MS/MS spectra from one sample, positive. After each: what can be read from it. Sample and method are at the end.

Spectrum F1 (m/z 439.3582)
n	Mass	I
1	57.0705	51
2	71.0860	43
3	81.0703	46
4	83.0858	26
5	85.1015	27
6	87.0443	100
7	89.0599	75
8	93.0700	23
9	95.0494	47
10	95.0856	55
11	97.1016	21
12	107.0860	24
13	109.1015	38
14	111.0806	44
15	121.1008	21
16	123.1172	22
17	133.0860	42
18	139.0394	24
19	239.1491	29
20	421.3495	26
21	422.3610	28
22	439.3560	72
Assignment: Composition C30H47O2+; not identified further. Retention 5.7 min.
Assigned peaks: 57.0705 C4H9+; 71.0860 C5H11+; 81.0703 C6H9+; 83.0858 C6H11+; 85.1015 C6H13+; 87.0443 C4H7O2+; 93.0700 C7H9+; 95.0494 C6H7O+; 95.0856 C7H11+; 97.1016 C7H13+; 107.0860 C8H11+; 109.1015 C8H13+; 111.0806 C7H11O+; 121.1008 C9H13+; 123.1172 C9H15+; 421.3495 C30H45O+ (loss of H2O); 439.3560 precursor

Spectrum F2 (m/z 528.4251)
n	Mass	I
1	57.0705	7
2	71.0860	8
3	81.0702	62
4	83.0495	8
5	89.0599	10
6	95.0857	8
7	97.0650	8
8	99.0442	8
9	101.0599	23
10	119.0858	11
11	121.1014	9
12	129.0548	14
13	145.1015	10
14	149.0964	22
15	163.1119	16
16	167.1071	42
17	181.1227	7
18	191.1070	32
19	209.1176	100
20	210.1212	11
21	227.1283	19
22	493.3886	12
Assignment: Likely formula C30H54O6 ([M+NH4]+, ion C30H58NO6+). Retention 5.7 min.
Assigned peaks: 57.0705 C4H9+; 71.0860 C5H11+; 81.0702 C6H9+; 83.0495 C5H7O+; 95.0857 C7H11+; 97.0650 C6H9O+; 99.0442 C5H7O2+; 101.0599 C5H9O2+; 119.0858 C9H11+; 121.1014 C9H13+; 129.0548 C6H9O3+; 145.1015 C11H13+; 149.0964 C10H13O+; 163.1119 C11H15O+; 167.1071 C10H15O2+; 181.1227 C11H17O2+; 191.1070 C12H15O2+; 209.1176 C12H17O3+; 227.1283 C12H19O4+; 493.3886 C30H53O5+ (loss of H2O + NH3)

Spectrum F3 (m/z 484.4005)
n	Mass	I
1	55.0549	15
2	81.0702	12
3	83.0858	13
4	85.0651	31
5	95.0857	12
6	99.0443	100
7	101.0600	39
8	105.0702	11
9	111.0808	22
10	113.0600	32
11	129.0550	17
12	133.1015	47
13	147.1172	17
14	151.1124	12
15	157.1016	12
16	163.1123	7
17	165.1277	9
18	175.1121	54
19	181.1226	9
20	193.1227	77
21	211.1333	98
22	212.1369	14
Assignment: Likely formula C28H50O5 ([M+NH4]+, ion C28H54NO5+). Retention 5.7 min.
Assigned peaks: 55.0549 C4H7+; 81.0702 C6H9+; 83.0858 C6H11+; 85.0651 C5H9O+; 95.0857 C7H11+; 99.0443 C5H7O2+; 101.0600 C5H9O2+; 105.0702 C8H9+; 111.0808 C7H11O+; 113.0600 C6H9O2+; 129.0550 C6H9O3+; 133.1015 C10H13+; 147.1172 C11H15+; 151.1124 C10H15O+; 157.1016 C12H13+; 163.1123 C11H15O+; 165.1277 C11H17O+; 175.1121 C12H15O+; 181.1226 C11H17O2+; 193.1227 C12H17O2+; 211.1333 C12H19O3+

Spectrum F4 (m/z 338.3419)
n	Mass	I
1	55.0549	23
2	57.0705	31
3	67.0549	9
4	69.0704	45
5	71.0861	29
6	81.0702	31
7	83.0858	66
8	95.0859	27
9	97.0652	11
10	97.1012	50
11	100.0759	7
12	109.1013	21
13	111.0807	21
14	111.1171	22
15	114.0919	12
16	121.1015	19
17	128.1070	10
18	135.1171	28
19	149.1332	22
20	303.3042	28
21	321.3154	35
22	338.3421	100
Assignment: FA 22:1 amide, C22H43NO, [M+H]+ (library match). Retention 5.8 min.
Assigned peaks: 55.0549 C4H7+; 57.0705 C4H9+; 67.0549 C5H7+; 69.0704 C5H9+; 71.0861 C5H11+; 81.0702 C6H9+; 83.0858 C6H11+; 95.0859 C7H11+; 97.0652 C6H9O+; 97.1012 C7H13+; 100.0759 C5H10NO+; 109.1013 C8H13+; 111.0807 C7H11O+; 111.1171 C8H15+; 114.0919 C6H12NO+; 121.1015 C9H13+; 128.1070 C7H14NO+; 135.1171 C10H15+; 149.1332 C11H17+; 303.3042 C22H39+ (loss of H2O + NH3); 321.3154 C22H41O+ (loss of NH3); 338.3421 precursor

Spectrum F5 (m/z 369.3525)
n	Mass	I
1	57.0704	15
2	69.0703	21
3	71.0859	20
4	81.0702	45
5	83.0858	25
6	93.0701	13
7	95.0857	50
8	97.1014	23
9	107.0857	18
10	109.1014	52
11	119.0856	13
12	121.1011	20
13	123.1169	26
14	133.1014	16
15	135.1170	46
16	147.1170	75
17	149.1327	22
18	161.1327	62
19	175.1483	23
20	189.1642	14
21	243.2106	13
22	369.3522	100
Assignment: Composition C27H45+; not identified further. Retention 5.5 min.
Assigned peaks: 57.0704 C4H9+; 69.0703 C5H9+; 71.0859 C5H11+; 81.0702 C6H9+; 83.0858 C6H11+; 93.0701 C7H9+; 95.0857 C7H11+; 97.1014 C7H13+; 107.0857 C8H11+; 109.1014 C8H13+; 119.0856 C9H11+; 121.1011 C9H13+; 123.1169 C9H15+; 133.1014 C10H13+; 135.1170 C10H15+; 147.1170 C11H15+; 149.1327 C11H17+; 161.1327 C12H17+; 175.1483 C13H19+; 189.1642 C14H21+; 243.2106 C18H27+; 369.3522 precursor

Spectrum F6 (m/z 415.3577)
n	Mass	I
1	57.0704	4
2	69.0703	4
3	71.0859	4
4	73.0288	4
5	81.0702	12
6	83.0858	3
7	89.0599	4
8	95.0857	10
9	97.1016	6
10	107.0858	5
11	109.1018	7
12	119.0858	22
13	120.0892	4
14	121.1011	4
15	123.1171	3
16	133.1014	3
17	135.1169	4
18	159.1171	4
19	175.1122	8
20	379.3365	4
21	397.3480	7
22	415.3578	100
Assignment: Likely formula C28H46O2 ([M+H]+, ion C28H47O2+). Retention 5.7 min.
Assigned peaks: 57.0704 C4H9+; 69.0703 C5H9+; 71.0859 C5H11+; 73.0288 C3H5O2+; 81.0702 C6H9+; 83.0858 C6H11+; 95.0857 C7H11+; 97.1016 C7H13+; 107.0858 C8H11+; 109.1018 C8H13+; 119.0858 C9H11+; 121.1011 C9H13+; 123.1171 C9H15+; 133.1014 C10H13+; 135.1169 C10H15+; 159.1171 C12H15+; 175.1122 C12H15O+; 379.3365 C28H43+ (loss of 2 H2O); 397.3480 C28H45O+ (loss of H2O); 415.3578 precursor
Chance of each structure for C28H46O2 [M+H]+: 7-Ketocampesterol, CC(C)C(C)CCC(C)C1CCC2C3C(=O)C=C4CC(O)CCC4(C)C3CCC12C (0.04); CCC(CCCC1CCC2C3C(=O)C=C4CC(O)CCC4(C)C3CCC12C)C(C)C (0.04); CC(C)C(C)CCC(C)C1CCC2C3C(C=O)=C4CC(O)CCC4(C)C3CCC12C (0.04); not listed (0.88)

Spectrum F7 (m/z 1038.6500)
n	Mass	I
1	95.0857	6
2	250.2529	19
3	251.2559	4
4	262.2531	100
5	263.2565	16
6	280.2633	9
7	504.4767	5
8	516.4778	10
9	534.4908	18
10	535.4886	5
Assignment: No annotation. Retention 5.5 min.

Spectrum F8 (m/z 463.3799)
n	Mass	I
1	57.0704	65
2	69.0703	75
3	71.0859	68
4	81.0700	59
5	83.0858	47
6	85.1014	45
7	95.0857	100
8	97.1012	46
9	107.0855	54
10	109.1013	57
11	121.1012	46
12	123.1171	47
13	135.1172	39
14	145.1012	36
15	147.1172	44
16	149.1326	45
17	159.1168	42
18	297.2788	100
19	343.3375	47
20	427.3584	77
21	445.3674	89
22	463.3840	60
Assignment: Unassigned. Retention 5.5 min.

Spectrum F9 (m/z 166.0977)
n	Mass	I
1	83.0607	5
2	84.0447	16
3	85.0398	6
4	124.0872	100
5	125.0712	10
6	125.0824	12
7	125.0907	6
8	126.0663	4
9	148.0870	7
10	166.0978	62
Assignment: Likely formula C8H11N3O ([M+H]+, ion C8H12N3O+). Retention 5.6 min.
Assigned peaks: 83.0607 C4H7N2+ (loss of C4H5NO); 84.0447 C4H6NO+ (loss of C4H6N2); 85.0398 C3H5N2O+ (loss of C5H7N); 124.0872 C6H10N3+ (loss of C2H2O); 125.0712 C6H9N2O+ (loss of C2H3N); 126.0663 C5H8N3O+ (loss of C3H4); 148.0870 C8H10N3+ (loss of H2O); 166.0978 precursor
Chance of each structure for C8H11N3O [M+H]+: N-(2,5-dimethylpyrimidin-4-yl)acetamide, CC(=O)Nc1nc(C)ncc1C (in silico) (0.09); CC(=O)Nc1cnc(C)nc1C (in silico) (0.04); CC(=O)Nc1nc(C)cnc1C (in silico) (0.04); not listed (0.83)

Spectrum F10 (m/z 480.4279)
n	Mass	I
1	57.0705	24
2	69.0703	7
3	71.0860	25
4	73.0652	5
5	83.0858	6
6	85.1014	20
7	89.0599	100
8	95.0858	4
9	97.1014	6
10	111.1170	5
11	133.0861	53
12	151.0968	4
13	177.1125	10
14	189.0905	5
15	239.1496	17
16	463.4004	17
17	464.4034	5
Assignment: Likely formula C26H54O6 ([M+NH4]+, ion C26H58NO6+). Retention 5.5 min.
Assigned peaks: 57.0705 C4H9+; 69.0703 C5H9+; 71.0860 C5H11+; 73.0652 C4H9O+; 83.0858 C6H11+; 85.1014 C6H13+; 95.0858 C7H11+; 97.1014 C7H13+; 111.1170 C8H15+; 151.0968 C6H15O4+; 239.1496 C10H23O6+; 463.4004 C26H55O6+ (loss of NH3)
Chance of each structure for C26H54O6 [M+NH4]+: 2-[2-[2-[2-(2-hexadecoxyethoxy)ethoxy]ethoxy]ethoxy]ethanol, CCCCCCCCCCCCCCCCOCCOCCOCCOCCOCCO (0.48); not listed (0.52)

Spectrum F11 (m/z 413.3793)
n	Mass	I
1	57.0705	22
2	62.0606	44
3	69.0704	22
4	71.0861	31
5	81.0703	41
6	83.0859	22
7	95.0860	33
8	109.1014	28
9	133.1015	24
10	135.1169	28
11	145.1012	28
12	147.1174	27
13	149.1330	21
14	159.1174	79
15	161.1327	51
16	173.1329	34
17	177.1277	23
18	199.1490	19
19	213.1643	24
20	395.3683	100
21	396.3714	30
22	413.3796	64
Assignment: Composition C29H49O+; not identified further. Retention 5.8 min.
Assigned peaks: 57.0705 C4H9+; 69.0704 C5H9+; 71.0861 C5H11+; 81.0703 C6H9+; 83.0859 C6H11+; 95.0860 C7H11+; 109.1014 C8H13+; 133.1015 C10H13+; 135.1169 C10H15+; 145.1012 C11H13+; 147.1174 C11H15+; 149.1330 C11H17+; 159.1174 C12H15+; 161.1327 C12H17+; 173.1329 C13H17+; 177.1277 C12H17O+; 199.1490 C15H19+; 213.1643 C16H21+; 395.3683 C29H47+ (loss of H2O); 413.3796 precursor

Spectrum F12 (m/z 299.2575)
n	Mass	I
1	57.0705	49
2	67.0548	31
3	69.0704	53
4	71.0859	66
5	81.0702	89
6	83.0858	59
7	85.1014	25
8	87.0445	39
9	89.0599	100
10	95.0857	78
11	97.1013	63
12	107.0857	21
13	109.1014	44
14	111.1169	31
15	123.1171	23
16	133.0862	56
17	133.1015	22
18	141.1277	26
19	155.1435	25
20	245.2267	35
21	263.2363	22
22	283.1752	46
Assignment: Composition C18H35O3+; not identified further. Retention 5.8 min.
Assigned peaks: 57.0705 C4H9+; 67.0548 C5H7+; 69.0704 C5H9+; 71.0859 C5H11+; 81.0702 C6H9+; 83.0858 C6H11+; 85.1014 C6H13+; 87.0445 C4H7O2+; 95.0857 C7H11+; 97.1013 C7H13+; 107.0857 C8H11+; 109.1014 C8H13+; 111.1169 C8H15+; 123.1171 C9H15+; 133.1015 C10H13+; 141.1277 C9H17O+; 155.1435 C10H19O+; 245.2267 C18H29+ (loss of 3 H2O); 263.2363 C18H31O+ (loss of 2 H2O)

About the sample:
Sample origin: Homo sapiens
MS platform: Q Exactive
Time: day 1
Material: feces
Method: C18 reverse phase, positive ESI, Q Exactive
Extract: ethanol-water (9:1)
